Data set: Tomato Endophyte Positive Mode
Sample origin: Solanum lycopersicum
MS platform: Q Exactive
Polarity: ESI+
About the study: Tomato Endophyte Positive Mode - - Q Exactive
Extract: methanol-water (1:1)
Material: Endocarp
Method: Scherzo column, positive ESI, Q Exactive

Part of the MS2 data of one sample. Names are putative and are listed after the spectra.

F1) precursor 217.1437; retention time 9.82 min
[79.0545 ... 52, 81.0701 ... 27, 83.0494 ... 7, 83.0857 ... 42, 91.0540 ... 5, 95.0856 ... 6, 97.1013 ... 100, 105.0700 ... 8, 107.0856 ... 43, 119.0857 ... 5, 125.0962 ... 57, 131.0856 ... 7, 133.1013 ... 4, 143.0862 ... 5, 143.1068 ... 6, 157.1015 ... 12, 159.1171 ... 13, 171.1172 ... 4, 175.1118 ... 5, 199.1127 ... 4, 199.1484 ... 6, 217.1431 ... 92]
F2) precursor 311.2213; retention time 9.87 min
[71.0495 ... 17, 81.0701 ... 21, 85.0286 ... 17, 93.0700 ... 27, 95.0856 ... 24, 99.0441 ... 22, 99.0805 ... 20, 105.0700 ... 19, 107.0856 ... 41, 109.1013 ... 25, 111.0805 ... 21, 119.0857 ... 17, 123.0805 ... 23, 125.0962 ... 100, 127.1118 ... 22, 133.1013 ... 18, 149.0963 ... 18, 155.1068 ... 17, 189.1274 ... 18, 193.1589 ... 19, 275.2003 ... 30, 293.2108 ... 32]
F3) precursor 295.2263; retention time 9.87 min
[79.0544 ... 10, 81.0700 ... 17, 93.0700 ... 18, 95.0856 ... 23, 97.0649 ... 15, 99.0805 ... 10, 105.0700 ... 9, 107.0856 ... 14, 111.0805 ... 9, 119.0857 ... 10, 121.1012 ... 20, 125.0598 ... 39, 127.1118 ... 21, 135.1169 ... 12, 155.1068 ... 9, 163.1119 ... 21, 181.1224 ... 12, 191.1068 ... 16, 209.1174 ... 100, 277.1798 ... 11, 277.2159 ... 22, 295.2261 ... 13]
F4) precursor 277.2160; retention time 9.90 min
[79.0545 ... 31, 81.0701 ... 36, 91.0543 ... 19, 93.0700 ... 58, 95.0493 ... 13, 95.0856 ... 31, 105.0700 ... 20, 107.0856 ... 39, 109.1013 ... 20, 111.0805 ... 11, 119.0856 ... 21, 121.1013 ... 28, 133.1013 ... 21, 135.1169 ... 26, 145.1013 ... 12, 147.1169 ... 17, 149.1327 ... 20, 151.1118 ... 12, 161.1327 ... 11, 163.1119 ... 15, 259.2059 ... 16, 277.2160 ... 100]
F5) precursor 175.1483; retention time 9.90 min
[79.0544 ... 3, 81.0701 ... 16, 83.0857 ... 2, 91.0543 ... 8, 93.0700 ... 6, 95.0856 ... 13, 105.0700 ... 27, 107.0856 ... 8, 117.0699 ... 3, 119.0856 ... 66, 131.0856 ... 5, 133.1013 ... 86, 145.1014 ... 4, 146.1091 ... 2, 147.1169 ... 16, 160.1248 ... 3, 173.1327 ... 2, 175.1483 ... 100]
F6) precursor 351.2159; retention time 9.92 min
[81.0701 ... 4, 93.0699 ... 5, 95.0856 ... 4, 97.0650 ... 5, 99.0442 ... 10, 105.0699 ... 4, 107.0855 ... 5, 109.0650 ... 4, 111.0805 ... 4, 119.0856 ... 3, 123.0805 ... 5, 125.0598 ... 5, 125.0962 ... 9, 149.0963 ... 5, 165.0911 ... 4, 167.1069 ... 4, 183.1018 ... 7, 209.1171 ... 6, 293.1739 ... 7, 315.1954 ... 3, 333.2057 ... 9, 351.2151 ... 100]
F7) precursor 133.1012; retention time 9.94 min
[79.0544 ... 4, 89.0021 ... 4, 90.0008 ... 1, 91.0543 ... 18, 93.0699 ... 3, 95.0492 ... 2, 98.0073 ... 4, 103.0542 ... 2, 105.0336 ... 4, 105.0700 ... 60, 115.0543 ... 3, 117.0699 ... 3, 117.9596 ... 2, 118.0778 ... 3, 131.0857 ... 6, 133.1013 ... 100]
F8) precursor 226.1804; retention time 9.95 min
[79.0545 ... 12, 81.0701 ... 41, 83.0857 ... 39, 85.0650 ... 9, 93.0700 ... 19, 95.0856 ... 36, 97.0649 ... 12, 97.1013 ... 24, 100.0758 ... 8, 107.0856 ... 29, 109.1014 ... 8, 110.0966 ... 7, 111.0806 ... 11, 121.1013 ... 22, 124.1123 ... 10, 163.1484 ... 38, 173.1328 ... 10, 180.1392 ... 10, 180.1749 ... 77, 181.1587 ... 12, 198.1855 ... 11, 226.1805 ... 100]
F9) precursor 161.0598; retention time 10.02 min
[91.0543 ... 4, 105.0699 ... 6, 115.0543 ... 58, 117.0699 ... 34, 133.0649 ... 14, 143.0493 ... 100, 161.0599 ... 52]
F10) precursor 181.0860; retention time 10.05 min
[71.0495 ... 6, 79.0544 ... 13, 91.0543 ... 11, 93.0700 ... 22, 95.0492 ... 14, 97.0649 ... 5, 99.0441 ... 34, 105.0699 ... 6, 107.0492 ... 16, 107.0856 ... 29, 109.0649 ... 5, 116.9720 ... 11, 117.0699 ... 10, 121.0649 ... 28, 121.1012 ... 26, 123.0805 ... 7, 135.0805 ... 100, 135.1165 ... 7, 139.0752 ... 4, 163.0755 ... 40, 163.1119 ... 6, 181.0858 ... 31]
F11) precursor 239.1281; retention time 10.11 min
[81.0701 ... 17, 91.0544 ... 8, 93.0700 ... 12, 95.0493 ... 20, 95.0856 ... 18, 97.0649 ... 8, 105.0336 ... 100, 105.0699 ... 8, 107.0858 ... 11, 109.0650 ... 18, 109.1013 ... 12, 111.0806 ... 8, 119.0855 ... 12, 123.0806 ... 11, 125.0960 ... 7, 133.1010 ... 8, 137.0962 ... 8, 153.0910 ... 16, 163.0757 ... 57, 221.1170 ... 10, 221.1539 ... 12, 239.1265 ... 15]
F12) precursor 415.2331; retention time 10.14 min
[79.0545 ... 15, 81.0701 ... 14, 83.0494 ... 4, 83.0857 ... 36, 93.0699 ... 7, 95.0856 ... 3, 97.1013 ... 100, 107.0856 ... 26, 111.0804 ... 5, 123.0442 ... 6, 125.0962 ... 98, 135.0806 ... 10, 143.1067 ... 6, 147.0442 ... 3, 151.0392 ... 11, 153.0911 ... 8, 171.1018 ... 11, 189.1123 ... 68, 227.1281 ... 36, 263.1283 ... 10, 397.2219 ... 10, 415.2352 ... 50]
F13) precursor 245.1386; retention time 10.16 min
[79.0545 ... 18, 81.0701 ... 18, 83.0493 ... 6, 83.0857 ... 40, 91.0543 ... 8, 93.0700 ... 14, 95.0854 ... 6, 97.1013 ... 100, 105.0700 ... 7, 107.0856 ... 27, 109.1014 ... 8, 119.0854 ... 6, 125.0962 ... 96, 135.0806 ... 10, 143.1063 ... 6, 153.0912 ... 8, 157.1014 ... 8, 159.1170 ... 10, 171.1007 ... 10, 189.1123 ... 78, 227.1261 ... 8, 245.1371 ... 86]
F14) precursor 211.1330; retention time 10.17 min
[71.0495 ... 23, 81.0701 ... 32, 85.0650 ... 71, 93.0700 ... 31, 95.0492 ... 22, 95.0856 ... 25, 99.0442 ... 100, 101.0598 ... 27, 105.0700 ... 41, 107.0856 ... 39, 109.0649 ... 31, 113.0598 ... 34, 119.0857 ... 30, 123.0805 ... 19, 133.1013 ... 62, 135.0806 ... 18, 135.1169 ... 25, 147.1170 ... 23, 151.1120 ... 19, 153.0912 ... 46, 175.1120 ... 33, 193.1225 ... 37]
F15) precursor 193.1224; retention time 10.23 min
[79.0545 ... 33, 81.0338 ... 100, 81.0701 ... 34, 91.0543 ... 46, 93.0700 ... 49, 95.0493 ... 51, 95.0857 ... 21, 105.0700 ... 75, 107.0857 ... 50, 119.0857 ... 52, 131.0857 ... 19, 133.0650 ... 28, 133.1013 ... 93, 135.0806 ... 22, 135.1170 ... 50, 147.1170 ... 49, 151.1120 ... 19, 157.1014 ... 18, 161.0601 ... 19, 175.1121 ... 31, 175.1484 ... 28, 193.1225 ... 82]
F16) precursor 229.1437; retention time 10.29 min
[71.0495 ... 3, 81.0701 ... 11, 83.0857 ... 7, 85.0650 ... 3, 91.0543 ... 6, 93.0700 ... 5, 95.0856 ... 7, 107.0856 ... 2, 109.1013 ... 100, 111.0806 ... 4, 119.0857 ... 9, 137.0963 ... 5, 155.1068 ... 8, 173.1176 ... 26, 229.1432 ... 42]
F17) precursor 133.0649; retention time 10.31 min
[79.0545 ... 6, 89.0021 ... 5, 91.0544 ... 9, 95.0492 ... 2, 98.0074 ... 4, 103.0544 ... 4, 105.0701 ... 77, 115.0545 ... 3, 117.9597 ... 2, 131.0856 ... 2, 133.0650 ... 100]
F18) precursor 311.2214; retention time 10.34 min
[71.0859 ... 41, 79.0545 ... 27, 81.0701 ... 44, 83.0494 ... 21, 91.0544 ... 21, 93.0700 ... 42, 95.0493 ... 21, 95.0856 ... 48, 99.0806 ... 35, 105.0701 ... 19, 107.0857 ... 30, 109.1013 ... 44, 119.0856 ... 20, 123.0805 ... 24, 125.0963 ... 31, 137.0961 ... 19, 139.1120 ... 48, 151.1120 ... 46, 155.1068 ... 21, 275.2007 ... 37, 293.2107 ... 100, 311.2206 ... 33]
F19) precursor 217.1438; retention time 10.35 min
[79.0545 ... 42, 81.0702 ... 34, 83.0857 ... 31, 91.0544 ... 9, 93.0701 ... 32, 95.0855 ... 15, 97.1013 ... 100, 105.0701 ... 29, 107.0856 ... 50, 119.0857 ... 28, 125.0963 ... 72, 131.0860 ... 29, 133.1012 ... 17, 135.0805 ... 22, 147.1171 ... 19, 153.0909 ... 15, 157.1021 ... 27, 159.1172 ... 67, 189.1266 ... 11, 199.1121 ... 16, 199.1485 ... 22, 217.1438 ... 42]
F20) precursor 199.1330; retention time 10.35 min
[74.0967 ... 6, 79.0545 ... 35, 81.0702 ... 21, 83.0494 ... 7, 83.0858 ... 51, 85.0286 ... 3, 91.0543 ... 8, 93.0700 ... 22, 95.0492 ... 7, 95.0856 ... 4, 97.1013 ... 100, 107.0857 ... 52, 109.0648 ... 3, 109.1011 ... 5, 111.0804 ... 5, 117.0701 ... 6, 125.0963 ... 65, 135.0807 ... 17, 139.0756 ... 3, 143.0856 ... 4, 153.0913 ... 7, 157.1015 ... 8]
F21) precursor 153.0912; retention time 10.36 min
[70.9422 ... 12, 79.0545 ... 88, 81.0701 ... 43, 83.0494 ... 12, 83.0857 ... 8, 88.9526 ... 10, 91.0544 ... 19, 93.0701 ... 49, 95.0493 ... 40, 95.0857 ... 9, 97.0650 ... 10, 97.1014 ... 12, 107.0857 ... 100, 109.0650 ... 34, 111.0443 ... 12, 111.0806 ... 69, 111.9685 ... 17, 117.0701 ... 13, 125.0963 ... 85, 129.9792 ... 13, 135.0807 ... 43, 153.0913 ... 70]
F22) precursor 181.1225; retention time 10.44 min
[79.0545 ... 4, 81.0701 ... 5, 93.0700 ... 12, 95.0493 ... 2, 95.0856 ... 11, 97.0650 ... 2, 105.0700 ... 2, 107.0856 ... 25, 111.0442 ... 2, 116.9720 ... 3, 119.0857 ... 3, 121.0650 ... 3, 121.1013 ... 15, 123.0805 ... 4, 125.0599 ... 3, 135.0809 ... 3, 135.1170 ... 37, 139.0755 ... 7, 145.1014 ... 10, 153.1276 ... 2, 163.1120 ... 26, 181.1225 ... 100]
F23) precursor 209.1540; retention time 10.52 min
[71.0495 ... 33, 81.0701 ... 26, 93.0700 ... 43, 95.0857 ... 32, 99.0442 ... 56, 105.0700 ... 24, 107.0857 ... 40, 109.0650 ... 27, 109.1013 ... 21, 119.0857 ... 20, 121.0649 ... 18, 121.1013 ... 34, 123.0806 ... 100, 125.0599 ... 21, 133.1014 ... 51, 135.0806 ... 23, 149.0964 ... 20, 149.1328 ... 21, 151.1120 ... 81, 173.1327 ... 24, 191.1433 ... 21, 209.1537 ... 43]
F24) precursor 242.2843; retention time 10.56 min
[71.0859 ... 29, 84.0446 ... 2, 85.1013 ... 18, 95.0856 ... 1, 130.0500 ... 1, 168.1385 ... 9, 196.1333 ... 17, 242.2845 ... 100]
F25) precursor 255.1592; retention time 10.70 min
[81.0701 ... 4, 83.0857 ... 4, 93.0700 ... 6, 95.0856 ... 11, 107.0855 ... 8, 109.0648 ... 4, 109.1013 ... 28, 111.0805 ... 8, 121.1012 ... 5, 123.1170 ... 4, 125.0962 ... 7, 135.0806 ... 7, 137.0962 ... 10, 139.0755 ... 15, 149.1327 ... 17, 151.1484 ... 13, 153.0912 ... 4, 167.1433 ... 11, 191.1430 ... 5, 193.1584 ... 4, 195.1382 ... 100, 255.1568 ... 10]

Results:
F1 (217.1437): The ion is C11H21O4+.
Peak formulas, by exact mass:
  m/z 217.1431 C11H21O4+ precursor
  m/z 143.1068 C8H15O2+ (C3H6O2 lost)
  m/z 131.0856 C10H11+ (CH10O4 lost)
  m/z 125.0962 C8H13O+ (C3H8O3 lost)
  m/z 119.0857 C9H11+ (C2H10O4 lost)
  m/z 107.0856 C8H11+ (C3H10O4 lost)
  m/z 105.0700 C8H9+ (C3H12O4 lost)
  m/z 97.1013 C7H13+ (C4H8O4 lost)
  m/z 95.0856 C7H11+ (C4H10O4 lost)
  m/z 91.0540 C7H7+ (C4H14O4 lost)
  m/z 83.0857 C6H11+ (C5H10O4 lost)
  m/z 83.0494 C5H7O+ (C6H14O3 lost)
  m/z 81.0701 C6H9+ (C5H12O4 lost)
  m/z 79.0545 C6H7+ (C5H14O4 lost)
F2 (311.2213): The ion is C18H31O4+. (p = 1.00).
Peak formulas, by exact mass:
  m/z 293.2108 C18H29O3+ (H2O lost)
  m/z 275.2003 C18H27O2+ (2 H2O lost)
  m/z 193.1589 C13H21O+ (C5H10O3 lost)
  m/z 155.1068 C9H15O2+ (C9H16O2 lost)
  m/z 149.0963 C10H13O+ (C8H18O3 lost)
  m/z 133.1013 C10H13+ (C8H18O4 lost)
  m/z 127.1118 C8H15O+ (C10H16O3 lost)
  m/z 125.0962 C8H13O+ (C10H18O3 lost)
  m/z 123.0805 C8H11O+ (C10H20O3 lost)
  m/z 119.0857 C9H11+ (C9H20O4 lost)
  m/z 111.0805 C7H11O+
  m/z 109.1013 C8H13+
  m/z 107.0856 C8H11+
  m/z 105.0700 C8H9+
  m/z 99.0805 C6H11O+
  m/z 99.0441 C5H7O2+
  m/z 95.0856 C7H11+
  m/z 93.0700 C7H9+
  m/z 85.0286 C4H5O2+
  m/z 81.0701 C6H9+
  m/z 71.0495 C4H7O+
F3 (295.2263): The ion is C18H31O3+. (p = 1.00).
Peak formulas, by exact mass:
  m/z 295.2261 C18H31O3+ precursor
  m/z 277.2159 C18H29O2+ (H2O lost)
  m/z 209.1174 C12H17O3+ (C6H14 lost)
  m/z 181.1224 C11H17O2+ (C7H14O lost)
  m/z 163.1119 C11H15O+ (C7H16O2 lost)
  m/z 155.1068 C9H15O2+ (C9H16O lost)
  m/z 135.1169 C10H15+ (C8H16O3 lost)
  m/z 127.1118 C8H15O+ (C10H16O2 lost)
  m/z 125.0598 C7H9O2+ (C11H22O lost)
  m/z 121.1012 C9H13+ (C9H18O3 lost)
  m/z 119.0857 C9H11+ (C9H20O3 lost)
  m/z 111.0805 C7H11O+ (C11H20O2 lost)
  m/z 107.0856 C8H11+ (C10H20O3 lost)
  m/z 105.0700 C8H9+ (C10H22O3 lost)
  m/z 99.0805 C6H11O+ (C12H20O2 lost)
  m/z 97.0649 C6H9O+ (C12H22O2 lost)
  m/z 95.0856 C7H11+
  m/z 93.0700 C7H9+
  m/z 81.0700 C6H9+
  m/z 79.0544 C6H7+
F4 (277.2160): The ion is C18H29O2+.
Peak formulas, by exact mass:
  m/z 277.2160 C18H29O2+ precursor
  m/z 259.2059 C18H27O+ (H2O lost)
  m/z 163.1119 C11H15O+ (C7H14O lost)
  m/z 161.1327 C12H17+ (C6H12O2 lost)
  m/z 151.1118 C10H15O+ (C8H14O lost)
  m/z 149.1327 C11H17+ (C7H12O2 lost)
  m/z 147.1169 C11H15+ (C7H14O2 lost)
  m/z 145.1013 C11H13+ (C7H16O2 lost)
  m/z 135.1169 C10H15+ (C8H14O2 lost)
  m/z 133.1013 C10H13+ (C8H16O2 lost)
  m/z 121.1013 C9H13+ (C9H16O2 lost)
  m/z 119.0856 C9H11+ (C9H18O2 lost)
  m/z 111.0805 C7H11O+ (C11H18O lost)
  m/z 109.1013 C8H13+ (C10H16O2 lost)
  m/z 107.0856 C8H11+ (C10H18O2 lost)
  m/z 105.0700 C8H9+ (C10H20O2 lost)
  m/z 95.0856 C7H11+ (C11H18O2 lost)
  m/z 95.0493 C6H7O+ (C12H22O lost)
  m/z 93.0700 C7H9+ (C11H20O2 lost)
  m/z 91.0543 C7H7+ (C11H22O2 lost)
  m/z 81.0701 C6H9+ (C12H20O2 lost)
  m/z 79.0545 C6H7+ (C12H22O2 lost)
F5 (175.1483): The ion is C13H19+.
Peak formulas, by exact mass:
  m/z 175.1483 C13H19+ precursor
  m/z 147.1169 C11H15+ (C2H4 lost)
  m/z 145.1014 C11H13+ (C2H6 lost)
  m/z 133.1013 C10H13+ (C3H6 lost)
  m/z 131.0856 C10H11+ (C3H8 lost)
  m/z 119.0856 C9H11+ (C4H8 lost)
  m/z 107.0856 C8H11+ (C5H8 lost)
  m/z 105.0700 C8H9+ (C5H10 lost)
  m/z 95.0856 C7H11+ (C6H8 lost)
  m/z 93.0700 C7H9+ (C6H10 lost)
  m/z 91.0543 C7H7+ (C6H12 lost)
  m/z 81.0701 C6H9+ (C7H10 lost)
Structure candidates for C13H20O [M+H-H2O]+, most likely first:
  2,5,5-trimethyl-1,3,6,7-tetrahydronaphthalen-2-ol, CC1(O)CC=C2C(=CCCC2(C)C)C1 (12%)
  CC1=CC2=CC(O)CC(C)(C)C2CC1 (in silico) (3%)
  none of these (85%)
F6 (351.2159): The ion is C20H31O5+. (p = 1.00).
Peak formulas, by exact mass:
  m/z 351.2151 C20H31O5+ precursor
  m/z 333.2057 C20H29O4+ (H2O lost)
  m/z 315.1954 C20H27O3+ (2 H2O lost)
  m/z 293.1739 C17H25O4+ (C3H6O lost)
  m/z 209.1171 C12H17O3+ (C8H14O2 lost)
  m/z 183.1018 C10H15O3+ (C10H16O2 lost)
  m/z 167.1069 C10H15O2+ (C10H16O3 lost)
  m/z 165.0911 C10H13O2+ (C10H18O3 lost)
  m/z 149.0963 C10H13O+
  m/z 125.0962 C8H13O+
  m/z 125.0598 C7H9O2+
  m/z 123.0805 C8H11O+
  m/z 119.0856 C9H11+
  m/z 111.0805 C7H11O+
  m/z 109.0650 C7H9O+
  m/z 107.0855 C8H11+
  m/z 105.0699 C8H9+
  m/z 99.0442 C5H7O2+
  m/z 97.0650 C6H9O+
  m/z 95.0856 C7H11+
  m/z 93.0699 C7H9+
  m/z 81.0701 C6H9+
F7 (133.1012): The ion is C10H13+. (p = 1.00).
Peak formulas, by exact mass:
  m/z 133.1013 C10H13+ precursor
  m/z 117.0699 C9H9+ (CH4 lost)
  m/z 105.0700 C8H9+ (C2H4 lost)
  m/z 103.0542 C8H7+ (C2H6 lost)
  m/z 93.0699 C7H9+ (C3H4 lost)
  m/z 91.0543 C7H7+ (C3H6 lost)
  m/z 79.0544 C6H7+ (C4H6 lost)
F8 (226.1804): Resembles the [M+H-H2O]+ spectrum of Brassylic acid (O=C(O)CCCCCCCCCCCC(=O)O, m/z 227.1642); the precursor differs by +HN -O. Ion formula C13H24NO2+. Likely change: O replaced by NH (such as acid to amide). The formula is firmer than the structure.
Peak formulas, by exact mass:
  m/z 226.1805 C13H24NO2+ precursor
  m/z 181.1587 C12H21O+ (CH3NO lost)
  m/z 180.1749 C12H22N+ (CH2O2 lost)
  m/z 173.1328 C13H17+ (2 H2O + NH3 lost)
  m/z 163.1484 C12H19+ (CH5NO2 lost)
  m/z 124.1123 C8H14N+ (C5H10O2 lost)
  m/z 121.1013 C9H13+ (C4H11NO2 lost)
  m/z 111.0806 C7H11O+ (C6H13NO lost)
  m/z 110.0966 C7H12N+ (C6H12O2 lost)
  m/z 109.1014 C8H13+ (C5H11NO2 lost)
  m/z 107.0856 C8H11+ (C5H13NO2 lost)
  m/z 100.0758 C5H10NO+ (C8H14O lost)
  m/z 97.1013 C7H13+ (C6H11NO2 lost)
  m/z 97.0649 C6H9O+ (C7H15NO lost)
  m/z 95.0856 C7H11+ (C6H13NO2 lost)
  m/z 93.0700 C7H9+ (C6H15NO2 lost)
  m/z 85.0650 C5H9O+ (C8H15NO lost)
  m/z 83.0857 C6H11+ (C7H13NO2 lost)
  m/z 81.0701 C6H9+ (C7H15NO2 lost)
  m/z 79.0545 C6H7+ (C7H17NO2 lost)
F9 (161.0598): C10H9O2+; most likely C10H8O2 as [M+H]+. No structure assigned. (p = 0.88).
Peak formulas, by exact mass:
  m/z 161.0599 C10H9O2+ precursor
  m/z 143.0493 C10H7O+ (H2O lost)
  m/z 133.0649 C9H9O+ (CO lost)
  m/z 117.0699 C9H9+ (CO2 lost)
  m/z 115.0543 C9H7+ (CH2O2 lost)
  m/z 105.0699 C8H9+ (C2O2 lost)
  m/z 91.0543 C7H7+ (C3H2O2 lost)
F10 (181.0860): The ion is C10H13O3+. (p = 1.00).
Peak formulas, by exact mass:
  m/z 181.0858 C10H13O3+ precursor
  m/z 163.0755 C10H11O2+ (H2O lost)
  m/z 135.0805 C9H11O+ (CH2O2 lost)
  m/z 123.0805 C8H11O+ (C2H2O2 lost)
  m/z 121.0649 C8H9O+ (C2H4O2 lost)
  m/z 117.0699 C9H9+ (CH2O2 + H2O lost)
  m/z 109.0649 C7H9O+ (C3H4O2 lost)
  m/z 107.0856 C8H11+ (C2H2O3 lost)
  m/z 107.0492 C7H7O+ (C3H6O2 lost)
  m/z 105.0699 C8H9+ (C2H4O3 lost)
  m/z 99.0441 C5H7O2+ (C5H6O lost)
  m/z 97.0649 C6H9O+ (C4H4O2 lost)
  m/z 95.0492 C6H7O+ (C4H6O2 lost)
  m/z 93.0700 C7H9+ (C3H4O3 lost)
  m/z 91.0543 C7H7+ (C3H6O3 lost)
  m/z 79.0544 C6H7+ (C4H6O3 lost)
  m/z 71.0495 C4H7O+ (C6H6O2 lost)
F11 (239.1281): C13H19O4+; most likely C13H18O4 as [M+H]+. No structure assigned. Likely class: Benzene and substituted derivatives.
Peak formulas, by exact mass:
  m/z 239.1265 C13H19O4+ precursor
  m/z 221.1170 C13H17O3+ (H2O lost)
  m/z 163.0757 C10H11O2+ (C3H8O2 lost)
  m/z 153.0910 C9H13O2+ (C4H6O2 lost)
  m/z 137.0962 C9H13O+ (C4H6O3 lost)
  m/z 133.1010 C10H13+ (C3H6O4 lost)
  m/z 125.0960 C8H13O+ (C5H6O3 lost)
  m/z 123.0806 C8H11O+ (C5H8O3 lost)
  m/z 119.0855 C9H11+ (C4H8O4 lost)
  m/z 111.0806 C7H11O+ (C6H8O3 lost)
  m/z 109.1013 C8H13+ (C5H6O4 lost)
  m/z 109.0650 C7H9O+ (C6H10O3 lost)
  m/z 107.0858 C8H11+ (C5H8O4 lost)
  m/z 105.0699 C8H9+ (C5H10O4 lost)
  m/z 105.0336 C7H5O+ (C6H14O3 lost)
  m/z 97.0649 C6H9O+ (C7H10O3 lost)
  m/z 95.0856 C7H11+ (C6H8O4 lost)
  m/z 95.0493 C6H7O+ (C7H12O3 lost)
  m/z 93.0700 C7H9+ (C6H10O4 lost)
  m/z 91.0544 C7H7+ (C6H12O4 lost)
  m/z 81.0701 C6H9+ (C7H10O4 lost)
F12 (415.2331): The ion is C21H35O8+.
Peak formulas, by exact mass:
  m/z 415.2352 C21H35O8+ precursor
  m/z 397.2219 C21H33O7+ (H2O lost)
  m/z 227.1281 C12H19O4+ (C9H16O4 lost)
  m/z 189.1123 C9H17O4+
  m/z 171.1018 C9H15O3+
  m/z 153.0911 C9H13O2+
  m/z 151.0392 C8H7O3+
  m/z 143.1067 C8H15O2+
  m/z 135.0806 C9H11O+
  m/z 125.0962 C8H13O+
  m/z 123.0442 C7H7O2+
  m/z 111.0804 C7H11O+
  m/z 107.0856 C8H11+
  m/z 97.1013 C7H13+
  m/z 93.0699 C7H9+
  m/z 83.0857 C6H11+
  m/z 83.0494 C5H7O+
  m/z 81.0701 C6H9+
  m/z 79.0545 C6H7+
F13 (245.1386): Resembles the [M+H]+ spectrum of Diethyl 2-methyl-3-oxosuccinate (CCOC(=O)C(=O)C(C)C(=O)OCC, m/z 203.0914); the precursor differs by +C3H6. That gives C12H20O5 ([M+H]+). The formula is firmer than the structure.
Peak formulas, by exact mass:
  m/z 245.1371 C12H21O5+ precursor
  m/z 189.1123 C9H17O4+ (C3H4O lost)
  m/z 153.0912 C9H13O2+ (C3H8O3 lost)
  m/z 135.0806 C9H11O+ (C3H10O4 lost)
  m/z 125.0962 C8H13O+ (C4H8O4 lost)
  m/z 109.1014 C8H13+ (C4H8O5 lost)
  m/z 107.0856 C8H11+ (C4H10O5 lost)
  m/z 97.1013 C7H13+ (C5H8O5 lost)
  m/z 93.0700 C7H9+ (C5H12O5 lost)
  m/z 83.0857 C6H11+ (C6H10O5 lost)
  m/z 81.0701 C6H9+ (C6H12O5 lost)
  m/z 79.0545 C6H7+ (C6H14O5 lost)
F14 (211.1330): The ion is C12H19O3+. (p = 1.00).
Peak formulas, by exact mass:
  m/z 193.1225 C12H17O2+ (H2O lost)
  m/z 175.1120 C12H15O+ (2 H2O lost)
  m/z 153.0912 C9H13O2+ (C3H6O lost)
  m/z 151.1120 C10H15O+ (C2H4O2 lost)
  m/z 147.1170 C11H15+ (CH2O2 + H2O lost)
  m/z 135.1169 C10H15+ (C2H4O3 lost)
  m/z 135.0806 C9H11O+ (C3H8O2 lost)
  m/z 133.1013 C10H13+ (C2H6O3 lost)
  m/z 123.0805 C8H11O+ (C4H8O2 lost)
  m/z 119.0857 C9H11+ (C3H8O3 lost)
  m/z 113.0598 C6H9O2+ (C6H10O lost)
  m/z 109.0649 C7H9O+ (C5H10O2 lost)
  m/z 107.0856 C8H11+ (C4H8O3 lost)
  m/z 105.0700 C8H9+ (C4H10O3 lost)
  m/z 101.0598 C5H9O2+ (C7H10O lost)
  m/z 99.0442 C5H7O2+ (C7H12O lost)
  m/z 95.0856 C7H11+ (C5H8O3 lost)
  m/z 95.0492 C6H7O+ (C6H12O2 lost)
  m/z 93.0700 C7H9+ (C5H10O3 lost)
  m/z 85.0650 C5H9O+ (C7H10O2 lost)
  m/z 81.0701 C6H9+ (C6H10O3 lost)
  m/z 71.0495 C4H7O+ (C8H12O2 lost)
F15 (193.1224): The ion is C12H17O2+. (p = 1.00).
Peak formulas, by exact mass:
  m/z 193.1225 C12H17O2+ precursor
  m/z 175.1121 C12H15O+ (H2O lost)
  m/z 157.1014 C12H13+ (2 H2O lost)
  m/z 151.1120 C10H15O+ (C2H2O lost)
  m/z 147.1170 C11H15+ (CH2O2 lost)
  m/z 135.1170 C10H15+ (C2H2O2 lost)
  m/z 135.0806 C9H11O+ (C3H6O lost)
  m/z 133.1013 C10H13+ (C2H4O2 lost)
  m/z 133.0650 C9H9O+ (C3H8O lost)
  m/z 131.0857 C10H11+ (C2H6O2 lost)
  m/z 119.0857 C9H11+ (C3H6O2 lost)
  m/z 107.0857 C8H11+ (C4H6O2 lost)
  m/z 105.0700 C8H9+ (C4H8O2 lost)
  m/z 95.0857 C7H11+ (C5H6O2 lost)
  m/z 95.0493 C6H7O+ (C6H10O lost)
  m/z 93.0700 C7H9+ (C5H8O2 lost)
  m/z 91.0543 C7H7+ (C5H10O2 lost)
  m/z 81.0701 C6H9+ (C6H8O2 lost)
  m/z 81.0338 C5H5O+ (C7H12O lost)
  m/z 79.0545 C6H7+ (C6H10O2 lost)
F16 (229.1437): C12H21O4+; most likely C12H20O4 as [M+H]+. No structure assigned.
Peak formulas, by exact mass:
  m/z 229.1432 C12H21O4+ precursor
  m/z 173.1176 C9H17O3+ (C3H4O lost)
  m/z 155.1068 C9H15O2+ (C3H6O2 lost)
  m/z 137.0963 C9H13O+ (C3H8O3 lost)
  m/z 119.0857 C9H11+ (C3H10O4 lost)
  m/z 111.0806 C7H11O+ (C5H10O3 lost)
  m/z 109.1013 C8H13+ (C4H8O4 lost)
  m/z 95.0856 C7H11+ (C5H10O4 lost)
  m/z 93.0700 C7H9+ (C5H12O4 lost)
  m/z 91.0543 C7H7+ (C5H14O4 lost)
  m/z 83.0857 C6H11+ (C6H10O4 lost)
  m/z 81.0701 C6H9+ (C6H12O4 lost)
F17 (133.0649): The ion is C9H9O+. (p = 1.00).
Peak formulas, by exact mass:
  m/z 133.0650 C9H9O+ precursor
  m/z 105.0701 C8H9+ (CO lost)
  m/z 103.0544 C8H7+ (CH2O lost)
  m/z 91.0544 C7H7+ (C2H2O lost)
  m/z 79.0545 C6H7+ (C3H2O lost)
F18 (311.2214): The ion is C18H31O4+.
Peak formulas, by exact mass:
  m/z 311.2206 C18H31O4+ precursor
  m/z 293.2107 C18H29O3+ (H2O lost)
  m/z 275.2007 C18H27O2+ (2 H2O lost)
  m/z 155.1068 C9H15O2+ (C9H16O2 lost)
  m/z 151.1120 C10H15O+ (C8H16O3 lost)
  m/z 139.1120 C9H15O+ (C9H16O3 lost)
  m/z 137.0961 C9H13O+ (C9H18O3 lost)
  m/z 125.0963 C8H13O+ (C10H18O3 lost)
  m/z 123.0805 C8H11O+ (C10H20O3 lost)
  m/z 119.0856 C9H11+ (C9H20O4 lost)
  m/z 109.1013 C8H13+
  m/z 107.0857 C8H11+
  m/z 105.0701 C8H9+
  m/z 99.0806 C6H11O+
  m/z 95.0856 C7H11+
  m/z 95.0493 C6H7O+
  m/z 93.0700 C7H9+
  m/z 91.0544 C7H7+
  m/z 83.0494 C5H7O+
  m/z 81.0701 C6H9+
  m/z 79.0545 C6H7+
  m/z 71.0859 C5H11+
F19 (217.1438): C11H21O4+; most likely C11H20O4 as [M+H]+. No structure assigned.
Peak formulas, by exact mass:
  m/z 217.1438 C11H21O4+ precursor
  m/z 153.0909 C9H13O2+ (C2H8O2 lost)
  m/z 135.0805 C9H11O+ (C2H10O3 lost)
  m/z 133.1012 C10H13+ (CH8O4 lost)
  m/z 131.0860 C10H11+ (CH10O4 lost)
  m/z 125.0963 C8H13O+ (C3H8O3 lost)
  m/z 119.0857 C9H11+ (C2H10O4 lost)
  m/z 107.0856 C8H11+ (C3H10O4 lost)
  m/z 105.0701 C8H9+ (C3H12O4 lost)
  m/z 97.1013 C7H13+ (C4H8O4 lost)
  m/z 95.0855 C7H11+ (C4H10O4 lost)
  m/z 93.0701 C7H9+ (C4H12O4 lost)
  m/z 91.0544 C7H7+ (C4H14O4 lost)
  m/z 83.0857 C6H11+ (C5H10O4 lost)
  m/z 81.0702 C6H9+ (C5H12O4 lost)
  m/z 79.0545 C6H7+ (C5H14O4 lost)
F20 (199.1330): The ion is C11H19O3+. (p = 1.00).
Peak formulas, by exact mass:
  m/z 153.0913 C9H13O2+ (C2H6O lost)
  m/z 135.0807 C9H11O+ (C2H8O2 lost)
  m/z 125.0963 C8H13O+ (C3H6O2 lost)
  m/z 117.0701 C9H9+ (C2H10O3 lost)
  m/z 111.0804 C7H11O+ (C4H8O2 lost)
  m/z 109.1011 C8H13+ (C3H6O3 lost)
  m/z 107.0857 C8H11+ (C3H8O3 lost)
  m/z 97.1013 C7H13+ (C4H6O3 lost)
  m/z 95.0492 C6H7O+ (C5H12O2 lost)
  m/z 93.0700 C7H9+ (C4H10O3 lost)
  m/z 91.0543 C7H7+ (C4H12O3 lost)
  m/z 83.0858 C6H11+ (C5H8O3 lost)
  m/z 83.0494 C5H7O+ (C6H12O2 lost)
  m/z 81.0702 C6H9+ (C5H10O3 lost)
  m/z 79.0545 C6H7+ (C5H12O3 lost)
Structure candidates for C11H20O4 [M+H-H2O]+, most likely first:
  azelaic acid monoethyl ester, CCOC(=O)CCCCCCCC(=O)O (16%)
  none of these (84%)
F21 (153.0912): The ion is C9H13O2+. (p = 1.00) Possibly an in-source product of F19.
Peak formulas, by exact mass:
  m/z 153.0913 C9H13O2+ precursor
  m/z 135.0807 C9H11O+ (H2O lost)
  m/z 125.0963 C8H13O+ (CO lost)
  m/z 117.0701 C9H9+ (2 H2O lost)
  m/z 111.0806 C7H11O+ (C2H2O lost)
  m/z 111.0443 C6H7O2+ (C3H6 lost)
  m/z 109.0650 C7H9O+ (C2H4O lost)
  m/z 107.0857 C8H11+ (CH2O2 lost)
  m/z 97.1014 C7H13+ (C2O2 lost)
  m/z 97.0650 C6H9O+ (C3H4O lost)
  m/z 95.0857 C7H11+ (C2H2O2 lost)
  m/z 95.0493 C6H7O+ (C3H6O lost)
  m/z 93.0701 C7H9+ (C2H4O2 lost)
  m/z 91.0544 C7H7+ (C2H6O2 lost)
  m/z 83.0857 C6H11+ (C3H2O2 lost)
  m/z 83.0494 C5H7O+ (C4H6O lost)
  m/z 81.0701 C6H9+ (C3H4O2 lost)
  m/z 79.0545 C6H7+ (C3H6O2 lost)
F22 (181.1225): Putatively Dihydroactinidiolide (C11H16O2, [M+H]+): CC1(C)CCCC2(C)OC(=O)C=C12. Compound class: Organoheterocyclic compounds / Benzofurans.
Peak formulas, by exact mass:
  m/z 181.1225 C11H17O2+ precursor
  m/z 163.1120 C11H15O+ (H2O lost)
  m/z 153.1276 C10H17O+ (CO lost)
  m/z 145.1014 C11H13+ (2 H2O lost)
  m/z 139.0755 C8H11O2+ (C3H6 lost)
  m/z 135.1170 C10H15+ (CH2O2 lost)
  m/z 125.0599 C7H9O2+ (C4H8 lost)
  m/z 123.0805 C8H11O+ (C3H6O lost)
  m/z 121.1013 C9H13+ (C2H4O2 lost)
  m/z 121.0650 C8H9O+ (C3H8O lost)
  m/z 119.0857 C9H11+ (C2H6O2 lost)
  m/z 111.0442 C6H7O2+ (C5H10 lost)
  m/z 107.0856 C8H11+ (C3H6O2 lost)
  m/z 105.0700 C8H9+ (C3H8O2 lost)
  m/z 97.0650 C6H9O+ (C5H8O lost)
  m/z 95.0856 C7H11+ (C4H6O2 lost)
  m/z 93.0700 C7H9+ (C4H8O2 lost)
  m/z 81.0701 C6H9+ (C5H8O2 lost)
  m/z 79.0545 C6H7+ (C5H10O2 lost)
F23 (209.1540): The ion is C13H21O2+. (p = 1.00).
Peak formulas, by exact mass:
  m/z 209.1537 C13H21O2+ precursor
  m/z 191.1433 C13H19O+ (H2O lost)
  m/z 173.1327 C13H17+ (2 H2O lost)
  m/z 151.1120 C10H15O+ (C3H6O lost)
  m/z 149.1328 C11H17+ (C2H4O2 lost)
  m/z 149.0964 C10H13O+ (C3H8O lost)
  m/z 135.0806 C9H11O+ (C4H10O lost)
  m/z 133.1014 C10H13+ (C3H8O2 lost)
  m/z 125.0599 C7H9O2+ (C6H12 lost)
  m/z 123.0806 C8H11O+ (C5H10O lost)
  m/z 121.1013 C9H13+ (C4H8O2 lost)
  m/z 121.0649 C8H9O+ (C5H12O lost)
  m/z 119.0857 C9H11+ (C4H10O2 lost)
  m/z 109.1013 C8H13+ (C5H8O2 lost)
  m/z 109.0650 C7H9O+ (C6H12O lost)
  m/z 107.0857 C8H11+ (C5H10O2 lost)
  m/z 105.0700 C8H9+ (C5H12O2 lost)
  m/z 99.0442 C5H7O2+ (C8H14 lost)
  m/z 95.0857 C7H11+ (C6H10O2 lost)
  m/z 93.0700 C7H9+ (C6H12O2 lost)
  m/z 81.0701 C6H9+ (C7H12O2 lost)
  m/z 71.0495 C4H7O+ (C9H14O lost)
F24 (242.2843): The ion is C16H36N+. Likely class: Organonitrogen compounds.
Peak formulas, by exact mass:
  m/z 242.2845 C16H36N+ precursor
  m/z 85.1013 C6H13+ (C10H23N lost)
  m/z 71.0859 C5H11+ (C11H25N lost)
F25 (255.1592): The ion is C14H23O4+. (p = 0.99).
Peak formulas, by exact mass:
  m/z 255.1568 C14H23O4+ precursor
  m/z 195.1382 C12H19O2+ (C2H4O2 lost)
  m/z 193.1584 C13H21O+ (CH2O3 lost)
  m/z 191.1430 C13H19O+ (CH2O2 + H2O lost)
  m/z 167.1433 C11H19O+ (C3H4O3 lost)
  m/z 153.0912 C9H13O2+ (C5H10O2 lost)
  m/z 151.1484 C11H19+ (C3H4O4 lost)
  m/z 149.1327 C11H17+ (C3H6O4 lost)
  m/z 139.0755 C8H11O2+ (C6H12O2 lost)
  m/z 137.0962 C9H13O+ (C5H10O3 lost)
  m/z 135.0806 C9H11O+ (C5H12O3 lost)
  m/z 125.0962 C8H13O+ (C6H10O3 lost)
  m/z 123.1170 C9H15+ (C5H8O4 lost)
  m/z 121.1012 C9H13+ (C5H10O4 lost)
  m/z 111.0805 C7H11O+ (C7H12O3 lost)
  m/z 109.1013 C8H13+ (C6H10O4 lost)
  m/z 109.0648 C7H9O+ (C7H14O3 lost)
  m/z 107.0855 C8H11+ (C6H12O4 lost)
  m/z 95.0856 C7H11+ (C7H12O4 lost)
  m/z 93.0700 C7H9+ (C7H14O4 lost)
  m/z 83.0857 C6H11+ (C8H12O4 lost)
  m/z 81.0701 C6H9+ (C8H14O4 lost)
